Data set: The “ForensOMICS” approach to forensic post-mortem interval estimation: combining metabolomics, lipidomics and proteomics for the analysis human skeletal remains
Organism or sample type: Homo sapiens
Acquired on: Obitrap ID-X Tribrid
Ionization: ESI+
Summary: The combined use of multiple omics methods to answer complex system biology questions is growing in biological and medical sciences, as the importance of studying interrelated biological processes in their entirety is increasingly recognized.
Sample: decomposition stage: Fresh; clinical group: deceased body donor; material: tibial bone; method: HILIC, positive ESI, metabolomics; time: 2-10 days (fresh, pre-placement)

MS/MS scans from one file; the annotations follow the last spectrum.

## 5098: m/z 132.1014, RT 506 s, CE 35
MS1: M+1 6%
DOMINANT: 86.0959 [C5H12N+ loss of CH2O2]
MAJOR: 132.1012 [precursor] 58.0648 [C3H8N+ loss of C3H6O2] 69.0695 [C5H9+ loss of CH5NO2] 59.0726
TRACE: 57.0570
## 5099: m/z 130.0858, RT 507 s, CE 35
DOMINANT: 84.0803 [C5H10N+ loss of CH2O2] 88.1116
MAJOR: 57.0695 [C4H9+ loss of C2H3NO2] 70.0647 [C4H8N+ loss of C2H4O2]
MINOR: 130.0856 [precursor] 74.0959 [C4H12N+ loss of C2O2] 82.0648 [C5H8N+ loss of CH4O2]
TRACE: 65.8826 88.0835 98.9105 57.0107
## 5112: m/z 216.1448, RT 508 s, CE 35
DOMINANT: 216.1443 [precursor] 157.0964 [C7H13N2O2+ loss of CH5N3] 72.0803 [C4H10N+] 129.1015 [C6H13N2O+ loss of C2H5N3O]
MAJOR: 114.1022 [C5H12N3+] 171.1231 [C7H15N4O+ loss of CH3NO] 75.9430 55.0539 [C4H7+] 70.0646 [C4H8N+] 73.8744 127.8809 67.0608
## 5136: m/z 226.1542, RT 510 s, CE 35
DOMINANT: 209.1273 [C11H17N2O2+ loss of NH3] 167.0807 [C8H11N2O2+ loss of C3H9N]
MAJOR: 70.0647 [C4H8N+] 117.9793 125.0701 [C6H9N2O+] 92.9520 131.0959 55.0081
## 5161: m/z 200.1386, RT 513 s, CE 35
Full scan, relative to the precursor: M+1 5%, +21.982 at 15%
DOMINANT: 70.0648 [C4H8N+]
MAJOR: 86.0596 [C4H8NO+] 57.0695 [C4H9+]
MINOR: 103.0861 [C4H11N2O+ loss of C5H7NO] 183.1120 [C9H15N2O2+ loss of NH3] 200.1395 [precursor] 71.0851 [C5H11+]
TRACE: 128.0630 117.0693 58.0649 112.0320 181.0659 75.0994 116.9518
## 5176: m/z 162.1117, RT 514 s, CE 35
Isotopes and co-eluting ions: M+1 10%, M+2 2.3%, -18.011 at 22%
DOMINANT: 162.1117 [precursor] 60.0804 [C3H10N+]
MAJOR: 103.0384 [C4H7O3+ loss of C3H9N] 85.0279 [C4H5O2+ loss of C3H11NO] 102.0907 [C5H12NO+ loss of C2H4O2]
MINOR: 57.0331 [C3H5O+]
TRACE: 59.0727 155.1570
## 5179: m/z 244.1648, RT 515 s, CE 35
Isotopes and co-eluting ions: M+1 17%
DOMINANT: 131.0808 [C5H11N2O2+] 86.0595 [C4H8NO+]
MAJOR: 86.0959 [C5H12N+]
MINOR: 145.0966 [C6H13N2O2+ loss of C5H9NO] 107.0129 232.2026 208.1387 199.1433 [C10H19N2O2+ loss of CH3NO] 86.0622 215.1694
## 5187: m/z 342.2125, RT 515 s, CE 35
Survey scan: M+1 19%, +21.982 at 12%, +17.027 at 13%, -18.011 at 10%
DOMINANT: 70.0647 [C4H8N+] 127.0859 [C6H11N2O+] 155.0809 [C7H11N2O2+]
MAJOR: 129.1005 95.9603
MINOR: 235.8580 184.0163 104.0132 117.9005 71.9721
## 5227: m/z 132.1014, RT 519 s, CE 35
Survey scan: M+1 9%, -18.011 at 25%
DOMINANT: 86.0959 [C5H12N+ loss of CH2O2]
MINOR: 132.1012 [precursor] 58.0648 [C3H8N+ loss of C3H6O2] 69.0695 [C5H9+ loss of CH5NO2] 72.0805 [C4H10N+ loss of C2H4O2] 85.0838 84.9608
## 5230: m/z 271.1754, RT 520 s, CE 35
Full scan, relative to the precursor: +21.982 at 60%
DOMINANT: 70.0647 [C4H8N+] 115.0860 [C5H11N2O+]
MAJOR: 127.0859 [C6H11N2O+] 72.0804 [C4H10N+] 172.1069 [C7H14N3O2+ loss of C5H9NO]
MINOR: 155.0805 [C7H11N2O2+] 157.0966 [C7H13N2O2+] 142.0916 108.0471 105.0642
## 5238: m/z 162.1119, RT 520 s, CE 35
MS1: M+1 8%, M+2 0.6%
DOMINANT: 162.1117 [precursor]
MAJOR: 60.0804 [C3H10N+] 103.0384 [C4H7O3+ loss of C3H9N] 85.0279 [C4H5O2+ loss of C3H11NO] 102.0907 [C5H12NO+ loss of C2H4O2]
MINOR: 57.0331 [C3H5O+] 58.0647 [C3H8N+]
TRACE: 59.0726
## 5239: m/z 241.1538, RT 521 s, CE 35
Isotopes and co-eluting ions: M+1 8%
DOMINANT: 241.1535 [precursor]
MINOR: 58.0647 [C3H8N+]
TRACE: 84.0802 [C5H10N+] 196.0957 [C10H14NO3+ loss of C2H7N] 111.9036 98.1317
## 5251: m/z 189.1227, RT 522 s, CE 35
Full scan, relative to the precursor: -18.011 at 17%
DOMINANT: 86.0959 [C5H12N+]
MAJOR: 132.1012 [C6H14NO2+ loss of C2H3NO] 143.1171 [C7H15N2O+ loss of CH2O2]
MINOR: 124.1554 181.8064
## 5260: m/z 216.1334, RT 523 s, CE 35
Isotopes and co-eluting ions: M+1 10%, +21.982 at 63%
DOMINANT: 129.1015 [C6H13N2O+ loss of C3H5NO2] 72.0803 [C4H10N+]
MAJOR: 60.0440 [C2H6NO+]
MINOR: 55.9242 167.9763
## 5268: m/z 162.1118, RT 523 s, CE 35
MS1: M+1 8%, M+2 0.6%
DOMINANT: 162.1117 [precursor]
MAJOR: 103.0384 [C4H7O3+ loss of C3H9N] 60.0804 [C3H10N+] 85.0279 [C4H5O2+ loss of C3H11NO] 102.0908 [C5H12NO+ loss of C2H4O2]
MINOR: 57.0331 [C3H5O+]
TRACE: 59.0726 58.0647 [C3H8N+]
## 5283: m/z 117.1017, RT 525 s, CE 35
DOMINANT: 72.0804 [C4H10N+ loss of CH3NO]
MINOR: 100.0752 [C5H10NO+ loss of NH3] 70.0648 [C4H8N+ loss of CH5NO] 100.1115 56.0491 [C3H6N+ loss of C2H7NO]
TRACE: 57.0695 57.0570 55.0539
## 5289: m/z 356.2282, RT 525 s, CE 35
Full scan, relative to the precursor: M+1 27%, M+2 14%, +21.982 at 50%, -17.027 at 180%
DOMINANT: 356.2283 [precursor]
MAJOR: 129.1016 [C6H13N2O+] 72.0803 [C4H10N+] 160.1436 [C7H18N3O+] 98.0595 [C5H8NO+]
MINOR: 126.0541 [C6H8NO2+] 283.3087 197.0902 [C9H13N2O3+] 271.7372 132.9061 283.0842 332.0089
## 5305: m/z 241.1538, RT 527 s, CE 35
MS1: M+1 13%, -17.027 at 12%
DOMINANT: 241.1535 [precursor]
MINOR: 58.0648 [C3H8N+] 196.0957 [C10H14NO3+ loss of C2H7N] 84.0805 [C5H10N+] 211.9904 70.0648 [C4H8N+] 128.1063 [C7H14NO+]
## 5310: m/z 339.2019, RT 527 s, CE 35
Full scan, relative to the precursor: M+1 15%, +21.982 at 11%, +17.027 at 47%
DOMINANT: 339.2015 [precursor] 242.1488 [C11H20N3O3+ loss of C5H7NO] 129.1016 [C6H13N2O+]
MAJOR: 70.0647 [C4H8N+] 86.0595 [C4H8NO+]
MINOR: 72.0804 [C4H10N+] 63.9459 88.9818 271.9458 115.1081
## 5328: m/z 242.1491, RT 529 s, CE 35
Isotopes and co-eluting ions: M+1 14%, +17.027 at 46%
DOMINANT: 145.0964 [C6H13N2O2+ loss of C5H7NO] 70.0647 [C4H8N+]
MAJOR: 86.0595 [C4H8NO+] 242.1489 [precursor]
MINOR: 84.0439 [C4H6NO+] 96.8554 72.0803 [C4H10N+] 149.8507 183.1121 [C9H15N2O2+ loss of C2H5NO] 80.9533 58.0031
## 5335: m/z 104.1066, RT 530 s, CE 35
DOMINANT: 104.1064 [precursor] 60.0804 [C3H10N+ loss of C2H4O] 58.0647 [C3H8N+ loss of C2H6O]
MINOR: 61.0102 87.0626 85.0151
## 5362: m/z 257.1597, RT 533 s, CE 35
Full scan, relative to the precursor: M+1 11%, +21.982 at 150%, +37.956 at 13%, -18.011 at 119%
DOMINANT: 129.1015 [C6H13N2O+] 72.0803 [C4H10N+]
MAJOR: 84.0439 [C4H6NO+] 83.0598 [C4H7N2+] 168.0758 [C7H10N3O2+ loss of C4H11NO] 240.1335 [C11H18N3O3+ loss of NH3] 239.1494 [C11H19N4O2+ loss of H2O]
MINOR: 140.0811 [C6H10N3O+] 84.0804 [C5H10N+] 91.0257

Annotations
5098 (132.1014): Likely formula C6H13NO2 ([M+H]+, ion C6H14NO2+).
Candidates for C6H13NO2 [M+H]+, with the chance of each: Alanine betaine, CC(C(=O)[O-])[N+](C)(C)C, p=25%; Leucine, CC(C)CC(N)C(=O)O, p=6%; Isoleucine, CCC(C)C(N)C(=O)O, p=6%; something else, p=63%
5099 (130.0858): Likely formula C6H11NO2 ([M+H]+, ion C6H12NO2+).
Candidates for C6H11NO2 [M+H]+, with the chance of each: 2-iminohexanoic acid, CCCCC(=N)C(=O)O, p=4%; 2-imino-3-methylpentanoic acid, CCC(C)C(=N)C(=O)O, p=4%; Pipecolic acid, O=C(O)C1CCCCN1, p=3%; something else, p=89%
5112 (216.1448): Likely formula C8H17N5O2 ([M+H]+, ion C8H18N5O2+). Class: Carboxylic acids and derivatives.
Candidates for C8H17N5O2 [M+H]+, with the chance of each: N-[4-(diaminomethylideneamino)butyl]-2-formamidoacetamide, NC(N)=NCCCCNC(=O)CNC=O, p=12%; NCC(=O)NC(C=O)CCCN=C(N)N, p=3%; something else, p=85%
5136 (226.1542): Ion formula C11H20N3O2+; adduct and structure open.
5161 (200.1386): Likely formula C9H17N3O2 ([M+H]+, ion C9H18N3O2+).
Candidates for C9H17N3O2 [M+H]+, with the chance of each: N-(4-amino-4-oxobutyl)pyrrolidine-2-carboxamide, NC(=O)CCCNC(=O)C1CCCN1, p=19%; 2-amino-N-(4-amino-4-oxobutyl)pent-4-enamide, C=CCC(N)C(=O)NCCCC(N)=O, p=4%; something else, p=77%
5176 (162.1117): Ion formula C7H16NO3+; adduct and structure open. Class: Organonitrogen compounds.
5179 (244.1648): Likely formula C11H21N3O3 ([M+H]+, ion C11H22N3O3+).
Candidates for C11H21N3O3 [M+H]+, with the chance of each: CCC(C)C(N)C(=O)N1CC(O)CC1C(N)=O, p=7%; CC(C)CC(N)C(=O)N1CC(O)CC1C(N)=O (in silico), p=3%; something else, p=90%
5187 (342.2125): Likely formula C15H27N5O4 ([M+H]+, ion C15H28N5O4+).
5227 (132.1014): Ion formula C6H14NO2+; adduct and structure open.
5230 (271.1754): Likely formula C12H22N4O3 ([M+H]+, ion C12H23N4O3+). Class: Polypeptides.
Candidates for C12H22N4O3 [M+H]+, with the chance of each: CC(C)C(N)C(=O)NCC(=O)N1CCCC1C(N)=O (in silico), p=21%; something else, p=79%
5238 (162.1119): Ion formula C7H16NO3+; adduct and structure open.
5239 (241.1538): Ion formula C12H21N2O3+; adduct and structure open.
5251 (189.1227): Likely formula C8H16N2O3 ([M+H]+, ion C8H17N2O3+).
Candidates for C8H16N2O3 [M+H]+, with the chance of each: Gly-Ile, CCC(C)C(NC(=O)CN)C(=O)O, p=15%; Gly-Leu, CC(C)CC(NC(=O)CN)C(=O)O, p=12%; something else, p=73%
5260 (216.1334): Ion formula C9H18N3O3+; adduct and structure open.
Candidates for C9H17N3O3 [M+H]+, with the chance of each: NC(CO)C(=O)NCC(=O)N1CCCC1 (in silico), p=12%; something else, p=88%
5268 (162.1118): Ion formula C7H16NO3+; adduct and structure open.
5283 (117.1017): Ion formula C5H13N2O+; adduct and structure open.
Candidates for C5H12N2O [M+H]+, with the chance of each: N-(4-aminobutyl)formamide, NCCCCNC=O (in silico), p=13%; something else, p=87%
5289 (356.2282): Ion formula C16H30N5O4+; adduct and structure open. Another ion of the same compound would help confirm this.
5305 (241.1538): Ion formula C12H21N2O3+; adduct and structure open.
Candidates, with the chance of each: N,N-dimethyl-prolyl-proline, C[N+]1(C)CCCC1C(=O)N1CCCC1C(=O)O as [M]+, p=30%; CN(C)CCC=CC(=O)N1CCCC1C(=O)O as [M+H]+ (in silico), p=3%; something else, p=67%
5310 (339.2019): Likely formula C16H26N4O4 ([M+H]+, ion C16H27N4O4+). Class: Carboxylic acids and derivatives.
5328 (242.1491): Ion formula C11H20N3O3+; adduct and structure open. Class: Carboxylic acids and derivatives.
5335 (104.1066): Ion formula C5H14NO+; adduct and structure open. May be an in-source fragment.
5362 (257.1597): Ion formula C11H21N4O3+; adduct and structure open.
